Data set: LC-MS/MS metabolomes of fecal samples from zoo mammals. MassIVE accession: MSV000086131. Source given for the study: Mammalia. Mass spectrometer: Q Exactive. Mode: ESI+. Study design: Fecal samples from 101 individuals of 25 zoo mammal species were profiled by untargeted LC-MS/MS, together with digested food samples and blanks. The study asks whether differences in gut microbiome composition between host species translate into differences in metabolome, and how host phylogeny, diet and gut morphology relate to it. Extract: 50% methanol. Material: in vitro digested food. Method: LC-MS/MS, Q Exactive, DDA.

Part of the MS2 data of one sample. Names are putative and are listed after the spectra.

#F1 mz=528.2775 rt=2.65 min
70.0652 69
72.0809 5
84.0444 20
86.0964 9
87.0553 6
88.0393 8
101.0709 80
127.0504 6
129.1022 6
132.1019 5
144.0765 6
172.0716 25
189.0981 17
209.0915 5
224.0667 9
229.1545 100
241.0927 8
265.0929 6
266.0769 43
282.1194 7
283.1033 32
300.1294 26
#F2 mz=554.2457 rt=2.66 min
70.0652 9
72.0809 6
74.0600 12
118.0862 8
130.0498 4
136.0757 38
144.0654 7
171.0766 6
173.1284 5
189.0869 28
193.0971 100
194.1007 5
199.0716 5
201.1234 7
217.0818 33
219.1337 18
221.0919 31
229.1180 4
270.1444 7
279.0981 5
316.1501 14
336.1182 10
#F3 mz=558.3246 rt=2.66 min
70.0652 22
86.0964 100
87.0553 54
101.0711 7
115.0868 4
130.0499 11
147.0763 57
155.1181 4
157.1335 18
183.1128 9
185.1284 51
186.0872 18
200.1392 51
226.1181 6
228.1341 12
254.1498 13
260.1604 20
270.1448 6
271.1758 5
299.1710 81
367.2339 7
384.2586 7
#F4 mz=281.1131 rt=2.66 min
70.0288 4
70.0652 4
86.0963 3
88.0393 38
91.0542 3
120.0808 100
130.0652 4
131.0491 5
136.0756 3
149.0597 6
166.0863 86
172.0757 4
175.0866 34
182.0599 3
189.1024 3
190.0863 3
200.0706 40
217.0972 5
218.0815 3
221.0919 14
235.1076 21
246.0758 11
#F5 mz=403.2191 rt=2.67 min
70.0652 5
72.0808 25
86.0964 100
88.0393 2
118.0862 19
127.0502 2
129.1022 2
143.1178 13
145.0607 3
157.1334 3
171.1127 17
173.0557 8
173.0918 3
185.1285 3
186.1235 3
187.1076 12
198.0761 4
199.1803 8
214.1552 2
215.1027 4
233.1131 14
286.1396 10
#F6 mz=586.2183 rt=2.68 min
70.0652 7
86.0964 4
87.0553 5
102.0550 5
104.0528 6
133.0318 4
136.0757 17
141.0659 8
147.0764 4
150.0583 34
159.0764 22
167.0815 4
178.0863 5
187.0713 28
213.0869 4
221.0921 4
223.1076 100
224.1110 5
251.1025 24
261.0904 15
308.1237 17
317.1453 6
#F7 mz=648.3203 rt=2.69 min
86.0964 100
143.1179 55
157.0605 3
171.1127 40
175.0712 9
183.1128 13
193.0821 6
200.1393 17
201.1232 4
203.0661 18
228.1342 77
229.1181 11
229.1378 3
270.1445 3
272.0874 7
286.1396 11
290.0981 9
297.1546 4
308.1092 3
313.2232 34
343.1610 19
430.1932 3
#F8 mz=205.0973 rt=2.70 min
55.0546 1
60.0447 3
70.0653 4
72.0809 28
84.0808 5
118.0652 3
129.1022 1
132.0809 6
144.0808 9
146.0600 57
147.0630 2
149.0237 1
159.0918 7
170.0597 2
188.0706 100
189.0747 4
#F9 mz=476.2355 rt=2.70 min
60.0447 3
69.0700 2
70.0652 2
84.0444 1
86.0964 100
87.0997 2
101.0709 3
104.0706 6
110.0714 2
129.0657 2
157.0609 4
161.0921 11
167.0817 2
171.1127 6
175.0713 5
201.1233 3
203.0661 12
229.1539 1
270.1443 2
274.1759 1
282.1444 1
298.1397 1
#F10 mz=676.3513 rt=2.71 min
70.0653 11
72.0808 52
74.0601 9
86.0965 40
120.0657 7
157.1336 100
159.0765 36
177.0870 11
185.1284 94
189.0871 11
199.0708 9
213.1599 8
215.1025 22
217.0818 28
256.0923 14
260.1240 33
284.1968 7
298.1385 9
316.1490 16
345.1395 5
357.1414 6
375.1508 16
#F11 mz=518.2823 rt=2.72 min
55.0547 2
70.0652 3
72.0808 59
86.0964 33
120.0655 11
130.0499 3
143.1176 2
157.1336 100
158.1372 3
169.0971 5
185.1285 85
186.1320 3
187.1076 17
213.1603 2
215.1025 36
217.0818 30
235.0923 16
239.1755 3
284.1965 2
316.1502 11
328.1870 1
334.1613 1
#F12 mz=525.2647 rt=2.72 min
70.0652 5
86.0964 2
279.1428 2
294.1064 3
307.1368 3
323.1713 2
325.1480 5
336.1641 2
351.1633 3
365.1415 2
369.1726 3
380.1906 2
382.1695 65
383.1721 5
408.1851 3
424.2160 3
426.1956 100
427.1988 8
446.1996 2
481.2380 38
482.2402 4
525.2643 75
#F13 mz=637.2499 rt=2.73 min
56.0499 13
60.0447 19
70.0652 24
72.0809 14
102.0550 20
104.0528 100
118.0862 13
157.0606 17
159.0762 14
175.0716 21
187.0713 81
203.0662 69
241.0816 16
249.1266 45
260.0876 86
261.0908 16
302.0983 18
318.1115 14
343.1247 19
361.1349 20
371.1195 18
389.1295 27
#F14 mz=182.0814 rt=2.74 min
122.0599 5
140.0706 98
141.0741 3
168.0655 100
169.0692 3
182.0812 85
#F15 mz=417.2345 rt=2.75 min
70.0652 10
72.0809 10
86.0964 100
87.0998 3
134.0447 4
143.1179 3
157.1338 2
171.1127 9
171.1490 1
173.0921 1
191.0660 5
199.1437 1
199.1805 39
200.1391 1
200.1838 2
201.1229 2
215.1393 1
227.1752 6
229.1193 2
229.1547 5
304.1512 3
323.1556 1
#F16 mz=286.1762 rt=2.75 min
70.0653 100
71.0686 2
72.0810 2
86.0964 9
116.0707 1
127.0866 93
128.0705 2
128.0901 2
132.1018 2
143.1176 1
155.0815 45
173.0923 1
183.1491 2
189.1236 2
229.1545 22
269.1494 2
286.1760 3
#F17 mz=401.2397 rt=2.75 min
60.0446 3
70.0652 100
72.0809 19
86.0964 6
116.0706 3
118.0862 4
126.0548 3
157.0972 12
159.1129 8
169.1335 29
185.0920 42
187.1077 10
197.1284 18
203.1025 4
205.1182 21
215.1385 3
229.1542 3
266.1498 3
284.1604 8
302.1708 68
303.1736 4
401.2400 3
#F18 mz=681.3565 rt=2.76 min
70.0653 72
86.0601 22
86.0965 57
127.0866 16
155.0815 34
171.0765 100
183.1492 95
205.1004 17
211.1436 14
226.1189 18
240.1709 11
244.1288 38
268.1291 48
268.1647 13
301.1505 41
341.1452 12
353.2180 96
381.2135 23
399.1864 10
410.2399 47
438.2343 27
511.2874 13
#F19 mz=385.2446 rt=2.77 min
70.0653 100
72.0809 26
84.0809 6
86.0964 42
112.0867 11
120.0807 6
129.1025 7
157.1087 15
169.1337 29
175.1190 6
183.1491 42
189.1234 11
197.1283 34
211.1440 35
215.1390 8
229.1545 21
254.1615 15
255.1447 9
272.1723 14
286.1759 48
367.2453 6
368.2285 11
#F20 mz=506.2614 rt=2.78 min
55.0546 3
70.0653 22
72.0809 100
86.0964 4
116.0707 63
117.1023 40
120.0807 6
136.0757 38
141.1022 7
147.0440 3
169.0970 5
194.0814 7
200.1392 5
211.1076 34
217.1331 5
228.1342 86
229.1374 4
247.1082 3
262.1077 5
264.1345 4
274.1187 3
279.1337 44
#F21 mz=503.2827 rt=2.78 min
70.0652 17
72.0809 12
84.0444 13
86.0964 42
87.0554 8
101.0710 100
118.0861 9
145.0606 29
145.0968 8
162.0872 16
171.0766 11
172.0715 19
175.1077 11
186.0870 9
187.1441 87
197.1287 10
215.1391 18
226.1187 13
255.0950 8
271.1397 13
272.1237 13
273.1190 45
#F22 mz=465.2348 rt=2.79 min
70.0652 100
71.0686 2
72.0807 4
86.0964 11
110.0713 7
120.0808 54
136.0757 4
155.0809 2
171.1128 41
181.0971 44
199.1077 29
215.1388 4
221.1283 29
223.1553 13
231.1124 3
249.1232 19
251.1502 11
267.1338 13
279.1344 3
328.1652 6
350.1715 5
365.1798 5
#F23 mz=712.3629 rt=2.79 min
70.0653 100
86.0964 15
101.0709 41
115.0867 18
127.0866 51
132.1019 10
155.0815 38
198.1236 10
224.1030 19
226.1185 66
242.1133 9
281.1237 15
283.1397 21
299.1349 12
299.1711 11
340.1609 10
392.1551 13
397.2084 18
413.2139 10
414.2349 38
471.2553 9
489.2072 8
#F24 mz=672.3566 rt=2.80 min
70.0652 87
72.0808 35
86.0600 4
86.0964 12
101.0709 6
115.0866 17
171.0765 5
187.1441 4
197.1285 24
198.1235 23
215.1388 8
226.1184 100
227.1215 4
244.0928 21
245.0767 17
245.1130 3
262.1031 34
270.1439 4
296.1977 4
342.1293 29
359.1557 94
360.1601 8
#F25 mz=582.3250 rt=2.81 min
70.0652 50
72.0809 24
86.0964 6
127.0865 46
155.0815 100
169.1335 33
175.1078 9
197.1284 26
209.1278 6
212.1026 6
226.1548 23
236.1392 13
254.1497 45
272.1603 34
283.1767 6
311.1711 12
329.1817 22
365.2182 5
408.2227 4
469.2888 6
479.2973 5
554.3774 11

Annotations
F1 (528.2775): Likely formula C22H37N7O8 ([M+H]+, ion C22H38N7O8+).
Peaks:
70.0652 C4H8N+
72.0809 C4H10N+
84.0444 C4H6NO+
86.0964 C5H12N+
87.0553 C3H7N2O+
88.0393 C3H6NO2+
101.0709 C4H9N2O+
127.0504 C5H7N2O2+
129.1022 C6H13N2O+
132.1019 C6H14NO2+
144.0765 C5H10N3O2+
172.0716 C6H10N3O3+
189.0981 C6H13N4O3+
209.0915 C10H13N2O3+
224.0667 C9H10N3O4+
229.1545 C11H21N2O3+
265.0929 C11H13N4O4+
266.0769 C11H12N3O5+
282.1194 C11H16N5O4+
283.1033 C11H15N4O5+
300.1294 C11H18N5O5+
F2 (554.2457): Likely formula C24H35N5O10 ([M+H]+, ion C24H36N5O10+).
Peaks:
70.0652 C4H8N+
72.0809 C4H10N+
74.0600 C3H8NO+
118.0862 C5H12NO2+
130.0498 C5H8NO3+
136.0757 C8H10NO+
144.0654 C6H10NO3+
171.0766 C7H11N2O3+
173.1284 C8H17N2O2+
189.0869 C7H13N2O4+
193.0971 C10H13N2O2+
199.0716 C8H11N2O4+
201.1234 C9H17N2O3+
217.0818 C8H13N2O5+
219.1337 C9H19N2O4+
221.0919 C11H13N2O3+
229.1180 C10H17N2O4+
270.1444 C12H20N3O4+
279.0981 C13H15N2O5+
316.1501 C13H22N3O6+
336.1182 C15H18N3O6+
Candidates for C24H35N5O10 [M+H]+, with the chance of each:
19% CC(C)C(NC(=O)C(NC(=O)C(CC(=O)O)NC(=O)C(Cc1ccc(O)cc1)NC(=O)CN)C(C)O)C(=O)O (in silico)
81% something else
F3 (558.3246): Likely formula C24H43N7O8 ([M+H]+, ion C24H44N7O8+).
Peaks:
70.0652 C4H8N+
86.0964 C5H12N+
87.0553 C3H7N2O+
101.0711 C4H9N2O+
130.0499 C5H8NO3+
147.0763 C5H11N2O3+
155.1181 C8H15N2O+
157.1335 C8H17N2O+
183.1128 C9H15N2O2+
185.1284 C9H17N2O2+
186.0872 C7H12N3O3+
200.1392 C9H18N3O2+
226.1181 C10H16N3O3+
228.1341 C10H18N3O3+
254.1498 C12H20N3O3+
260.1604 C11H22N3O4+
270.1448 C12H20N3O4+
271.1758 C12H23N4O3+
299.1710 C13H23N4O4+
367.2339 C18H31N4O4+
384.2586 C17H38NO8+
F4 (281.1131): [M+H]+, C13H16N2O5, NC(CC(=O)O)C(=O)NC(Cc1ccccc1)C(=O)O, Asp-Phe [level 2].
Peaks:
70.0288 C3H4NO+
88.0393 C3H6NO2+
91.0542 C7H7+ benzyl/tropylium
120.0808 C8H10N+ phenylalanine immonium
130.0652 C9H8N+
131.0491 C9H7O+
149.0597 C9H9O2+ (piece *C(Cc1ccccc1)C(=O)O)
166.0863 C9H12NO2+ (piece *NC(Cc1ccccc1)C(=O)O)
172.0757 C11H10NO+
175.0866 C10H11N2O+
182.0599 C12H8NO+ loss of CH9NO4
189.1024 C11H13N2O+ loss of C2H4O4
190.0863 C11H12NO2+ loss of C2H5NO3
200.0706 C12H10NO2+ loss of CH7NO3
217.0972 C12H13N2O2+ loss of CH2O2 + H2O
218.0815 C12H12NO3+ loss of CH5NO2
221.0919 C11H13N2O3+ (piece *C(N)C(=O)NC(Cc1ccccc1)C(=O)O)
235.1076 C12H15N2O3+ loss of CH2O2
246.0758 C13H12NO4+ loss of H2O + NH3
F5 (403.2191): Likely formula C17H30N4O7 ([M+H]+, ion C17H31N4O7+).
Peaks:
70.0652 C4H8N+
72.0808 C4H10N+
86.0964 C5H12N+
118.0862 C5H12NO2+
143.1178 C7H15N2O+
171.1127 C8H15N2O2+
173.0557 C6H9N2O4+
187.1076 C8H15N2O3+
198.0761 C9H12NO4+
199.1803 C11H23N2O+
215.1027 C9H15N2O4+
233.1131 C9H17N2O5+
286.1396 C12H20N3O5+
Candidates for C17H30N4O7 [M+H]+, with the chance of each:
17% CC(C)CC(N)C(=O)NCC(=O)NC(CC(=O)O)C(=O)NC(C(=O)O)C(C)C (in silico)
83% something else
F6 (586.2183): Likely formula C24H35N5O10S ([M+H]+, ion C24H36N5O10S+).
Peaks:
70.0652 C4H8N+
87.0553 C3H7N2O+
102.0550 C4H8NO2+
104.0528 C4H10NS+
133.0318 C5H9O2S+
136.0757 C8H10NO+
141.0659 C6H9N2O2+
147.0764 C5H11N2O3+
150.0583 C5H12NO2S+
159.0764 C6H11N2O3+
178.0863 C10H12NO2+
187.0713 C7H11N2O4+
213.0869 C9H13N2O4+
223.1076 C11H15N2O3+
251.1025 C12H15N2O4+
308.1237 C14H18N3O5+
317.1453 C12H21N4O6+
Candidates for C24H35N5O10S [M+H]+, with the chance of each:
22% CSCCC(NC(=O)C(CCC(=O)O)NC(=O)CNC(=O)C(Cc1ccc(O)cc1)NC(=O)C(N)CO)C(=O)O (in silico)
78% something else
F7 (648.3203): Likely formula C26H45N7O12 ([M+H]+, ion C26H46N7O12+). Class: Polypeptides.
Peaks:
86.0964 C5H12N+
143.1179 C7H15N2O+
171.1127 C8H15N2O2+
175.0712 C6H11N2O4+
183.1128 C9H15N2O2+
193.0821 C6H13N2O5+
200.1393 C9H18N3O2+
203.0661 C7H11N2O5+
228.1342 C10H18N3O3+
229.1181 C10H17N2O4+
272.0874 C10H14N3O6+
286.1396 C12H20N3O5+
290.0981 C10H16N3O7+
297.1546 C12H25O8+
313.2232 C15H29N4O3+
343.1610 C14H23N4O6+
F8 (205.0973): Tryptophan, C11H12N2O2, [M+H]+, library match (level 2). SMILES NC(Cc1c[nH]c2ccccc12)C(=O)O Could also be O=C(O)CNCc1c[nH]c2ccccc12.
Peaks:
118.0652 C8H8N+ loss of C3H5NO2
132.0809 C9H10N+ loss of C2H3NO2
144.0808 C10H10N+ loss of CH3NO2
146.0600 C9H8NO+ loss of C2H5NO
159.0918 C10H11N2+ loss of CH2O2
170.0597 C11H8NO+ loss of H2O + NH3
188.0706 C11H10NO2+ loss of NH3
F9 (476.2355): Ion formula C19H34N5O9+; adduct and structure open.
Peaks:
86.0964 C5H12N+
104.0706 C4H10NO2+
161.0921 C6H13N2O3+
171.1127 C8H15N2O2+
175.0713 C6H11N2O4+
203.0661 C7H11N2O5+
F10 (676.3513): Likely formula C28H49N7O12 ([M+H]+, ion C28H50N7O12+). Class: Polypeptides.
Peaks:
70.0653 C4H8N+
72.0808 C4H10N+
74.0601 C3H8NO+
86.0965 C5H12N+
120.0657 C4H10NO3+
157.1336 C8H17N2O+
159.0765 C6H11N2O3+
177.0870 C6H13N2O4+
185.1284 C9H17N2O2+
189.0871 C7H13N2O4+
199.0708 C8H11N2O4+
213.1599 C11H21N2O2+
215.1025 C9H15N2O4+
217.0818 C8H13N2O5+
256.0923 C10H14N3O5+
260.1240 C10H18N3O5+
284.1968 C14H26N3O3+
316.1490 C11H20N6O5+•
F11 (518.2823): Likely formula C22H39N5O9 ([M+H]+, ion C22H40N5O9+).
Peaks:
72.0808 C4H10N+
86.0964 C5H12N+
120.0655 C4H10NO3+
157.1336 C8H17N2O+
169.0971 C8H13N2O2+
185.1285 C9H17N2O2+
187.1076 C8H15N2O3+
215.1025 C9H15N2O4+
217.0818 C8H13N2O5+
235.0923 C8H15N2O6+
316.1502 C13H22N3O6+
Candidates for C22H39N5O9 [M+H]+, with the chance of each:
17% CC(C)CC(NC(=O)C(C)N)C(=O)NC(C(=O)NC(CC(=O)O)C(=O)NC(C(=O)O)C(C)O)C(C)C (in silico)
83% something else
F12 (525.2647): Likely formula C21H38N6O8 ([M+Na]+, ion C21H38N6NaO8+).
Peaks:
70.0652 C4H8N+
325.1480 C12H22N4NaO5+
382.1695 C14H25N5NaO6+
426.1956 C16H29N5NaO7+ loss of C5H9NO
481.2380 C19H34N6NaO7+ loss of C2H4O
525.2643 C21H38N6NaO8+ precursor
F13 (637.2499): Likely formula C24H40N6O12S ([M+H]+, ion C24H41N6O12S+).
Peaks:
56.0499 C3H6N+
60.0447 C2H6NO+
70.0652 C4H8N+
72.0809 C4H10N+
102.0550 C4H8NO2+
104.0528 C4H10NS+
118.0862 C5H12NO2+
157.0606 C6H9N2O3+
159.0762 C6H11N2O3+
175.0716 C6H11N2O4+
187.0713 C7H11N2O4+
203.0662 C7H11N2O5+
241.0816 C10H13N2O5+
260.0876 C9H14N3O6+
302.0983 C11H16N3O7+
343.1247 C13H19N4O7+
389.1295 C14H21N4O9+
F14 (182.0814): Likely formula C9H11NO3 ([M+H]+, ion C9H12NO3+).
Peaks:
122.0599 C7H8NO+ loss of C2H4O2
140.0706 C7H10NO2+ loss of C2H2O
168.0655 C8H10NO3+ loss of CH2
182.0812 C9H12NO3+ precursor
Candidates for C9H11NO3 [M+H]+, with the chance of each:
12% methyl 5-methoxy-3-methylpyridine-2-carboxylate, COC(=O)c1ncc(OC)cc1C
8% methyl 4-methoxy-5-methylpyridine-2-carboxylate, COC(=O)c1cc(OC)c(C)cn1
3% methyl 6-methoxy-4-methylpyridine-2-carboxylate, COC(=O)c1cc(C)cc(OC)n1
77% something else
F15 (417.2345): Likely formula C18H32N4O7 ([M+H]+, ion C18H33N4O7+).
Peaks:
70.0652 C4H8N+
72.0809 C4H10N+
86.0964 C5H12N+
171.1127 C8H15N2O2+
191.0660 C6H11N2O5+
199.1805 C11H23N2O+
227.1752 C12H23N2O2+
229.1547 C11H21N2O3+
F16 (286.1762): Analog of diprotin A (CCC(C)C(N)C(=O)N1CCCC1C(=O)NC(C(=O)O)C(C)CC); mass difference -56.0626, -C4H8. That gives C13H23N3O4 ([M+H]+). The formula is firmer than the structure. May be an in-source fragment of F19.
Peaks:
70.0653 C4H8N+
72.0810 C4H10N+
86.0964 C5H12N+
116.0707 C5H10NO2+
127.0866 C6H11N2O+
132.1018 C6H14NO2+
155.0815 C7H11N2O2+
173.0923 C7H13N2O3+
183.1491 C10H19N2O+
229.1545 C11H21N2O3+ loss of C2H3NO
286.1760 C13H24N3O4+ precursor
F17 (401.2397): Likely formula C18H32N4O6 ([M+H]+, ion C18H33N4O6+). Class: Polypeptides.
Peaks:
70.0652 C4H8N+
72.0809 C4H10N+
86.0964 C5H12N+
157.0972 C7H13N2O2+
159.1129 C7H15N2O2+
169.1335 C9H17N2O+
185.0920 C8H13N2O3+
187.1077 C8H15N2O3+
197.1284 C10H17N2O2+
205.1182 C8H17N2O4+
284.1604 C13H22N3O4+
302.1708 C13H24N3O5+ loss of C5H9NO
401.2400 C18H33N4O6+ precursor
Candidates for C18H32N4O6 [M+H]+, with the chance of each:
22% CC(C)C(N)C(=O)N1CCCC1C(=O)NC(CO)C(=O)NC(C(=O)O)C(C)C (in silico)
78% something else
F18 (681.3565): Likely formula C30H48N8O10 ([M+H]+, ion C30H49N8O10+).
Peaks:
70.0653 C4H8N+
86.0601 C4H8NO+
86.0965 C5H12N+
127.0866 C6H11N2O+
155.0815 C7H11N2O2+
171.0765 C7H11N2O3+
183.1492 C10H19N2O+
205.1004 C16H13+
211.1436 C11H19N2O2+
226.1189 C10H16N3O3+
240.1709 C12H22N3O2+
244.1288 C10H18N3O4+
268.1291 C12H18N3O4+
268.1647 C13H22N3O3+
301.1505 C12H21N4O5+
353.2180 C17H29N4O4+
399.1864 C17H27N4O7+
410.2399 C19H32N5O5+
511.2874 C23H39N6O7+
F19 (385.2446): Likely formula C18H32N4O5 ([M+H]+, ion C18H33N4O5+).
Peaks:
70.0653 C4H8N+
72.0809 C4H10N+
84.0809 C5H10N+
86.0964 C5H12N+
112.0867 C5H10N3+
120.0807 C8H10N+
129.1025 C6H13N2O+
157.1087 C6H13N4O+
169.1337 C9H17N2O+
175.1190 C6H15N4O2+
183.1491 C10H19N2O+
189.1234 C8H17N2O3+
197.1283 C10H17N2O2+
211.1440 C11H19N2O2+
215.1390 C10H19N2O3+
229.1545 C11H21N2O3+
254.1615 C13H22N2O3+•
255.1447 C11H19N4O3+
286.1759 C13H24N3O4+ loss of C5H9NO
Candidates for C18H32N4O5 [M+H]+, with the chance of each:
14% CC(C)CC(NC(=O)C1CCCN1C(=O)C(N)C(C)C)C(=O)NCC(=O)O (in silico)
5% CCC(C)C(NC(=O)C1CCCN1C(=O)C(N)C(C)C)C(=O)NCC(=O)O (in silico)
81% something else
F20 (506.2614): Likely formula C24H35N5O7 ([M+H]+, ion C24H36N5O7+).
Peaks:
70.0653 C4H8N+
72.0809 C4H10N+
86.0964 C5H12N+
116.0707 C5H10NO2+
117.1023 C5H13N2O+
120.0807 C8H10N+
136.0757 C8H10NO+
141.1022 C7H13N2O+
169.0970 C8H13N2O2+
194.0814 C10H12NO3+
200.1392 C9H18N3O2+
211.1076 C10H15N2O3+
217.1331 C13H17N2O+
228.1342 C10H18N3O3+
262.1077 C14H16NO4+
264.1345 C13H18N3O3+
279.1337 C14H19N2O4+
Candidates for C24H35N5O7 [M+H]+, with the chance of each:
22% CC(C)C(N)C(=O)NC(CCC(N)=O)C(=O)NC(Cc1ccc(O)cc1)C(=O)N1CCCC1C(=O)O (in silico)
78% something else
F21 (503.2827): Likely formula C21H38N6O8 ([M+H]+, ion C21H39N6O8+).
Peaks:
70.0652 C4H8N+
72.0809 C4H10N+
84.0444 C4H6NO+
86.0964 C5H12N+
87.0554 C3H7N2O+
101.0710 C4H9N2O+
118.0861 C5H12NO2+
145.0606 C5H9N2O3+
145.0968 C6H13N2O2+
162.0872 C5H12N3O3+
171.0766 C7H11N2O3+
172.0715 C6H10N3O3+
175.1077 C7H15N2O3+
186.0870 C7H12N3O3+
187.1441 C9H19N2O2+
197.1287 C10H17N2O2+
215.1391 C10H19N2O3+
226.1187 C10H16N3O3+
271.1397 C11H19N4O4+
272.1237 C11H18N3O5+
273.1190 C10H17N4O5+
F22 (465.2348): Likely formula C22H32N4O7 ([M+H]+, ion C22H33N4O7+). Class: Polypeptides.
Peaks:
70.0652 C4H8N+
72.0807 C4H10N+
86.0964 C5H12N+
110.0713 C5H8N3+
120.0808 C8H10N+
171.1128 C8H15N2O2+
181.0971 C9H13N2O2+
199.1077 C9H15N2O3+
215.1388 C10H19N2O3+
221.1283 C12H17N2O2+
223.1553 C11H19N4O+
249.1232 C13H17N2O3+
251.1502 C12H19N4O2+
267.1338 C13H19N2O4+
328.1652 C18H22N3O3+
350.1715 C17H24N3O5+
Candidates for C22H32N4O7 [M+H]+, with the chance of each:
15% CC(O)C(NC(=O)C(Cc1ccccc1)NC(=O)C(NC(=O)C1CCCN1)C(C)O)C(=O)O (in silico)
85% something else
F23 (712.3629): Likely formula C30H49N9O11 ([M+H]+, ion C30H50N9O11+).
Peaks:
70.0653 C4H8N+
86.0964 C5H12N+
101.0709 C4H9N2O+
115.0867 C5H11N2O+
127.0866 C6H11N2O+
132.1019 C6H14NO2+
155.0815 C7H11N2O2+
198.1236 C9H16N3O2+
224.1030 C10H14N3O3+
226.1185 C10H16N3O3+
242.1133 C10H16N3O4+
283.1397 C12H19N4O4+
299.1349 C12H19N4O5+
299.1711 C13H23N4O4+
392.1551 C16H26NO10+
489.2072 C21H33N2O11+
F24 (672.3566): Ion formula C29H50N7O11+; adduct and structure open.
Peaks:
70.0652 C4H8N+
72.0808 C4H10N+
86.0964 C5H12N+
101.0709 C4H9N2O+
115.0866 C5H11N2O+
171.0765 C7H11N2O3+
187.1441 C9H19N2O2+
197.1285 C10H17N2O2+
198.1235 C9H16N3O2+
215.1388 C10H19N2O3+
226.1184 C10H16N3O3+
244.0928 C9H14N3O5+
245.0767 C9H13N2O6+
262.1031 C9H16N3O6+
296.1977 C15H26N3O3+
342.1293 C14H20N3O7+
F25 (582.3250): Likely formula C26H43N7O8 ([M+H]+, ion C26H44N7O8+).
Peaks:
70.0652 C4H8N+
72.0809 C4H10N+
86.0964 C5H12N+
127.0865 C6H11N2O+
155.0815 C7H11N2O2+
169.1335 C9H17N2O+
175.1078 C7H15N2O3+
197.1284 C10H17N2O2+
209.1278 C11H17N2O2+
212.1026 C9H14N3O3+
226.1548 C11H20N3O2+
236.1392 C12H18N3O2+
254.1497 C12H20N3O3+
272.1603 C12H22N3O4+
283.1767 C13H23N4O3+
311.1711 C14H23N4O4+
329.1817 C14H25N4O5+
365.2182 C18H29N4O4+
479.2973 C23H39N6O5+
Candidates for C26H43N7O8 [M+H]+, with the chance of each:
18% CC(C)C(NC(=O)C1CCCN1C(=O)CN)C(=O)NCC(=O)N1CCCC1C(=O)NC(C(=O)NCC(=O)O)C(C)C (in silico)
82% something else
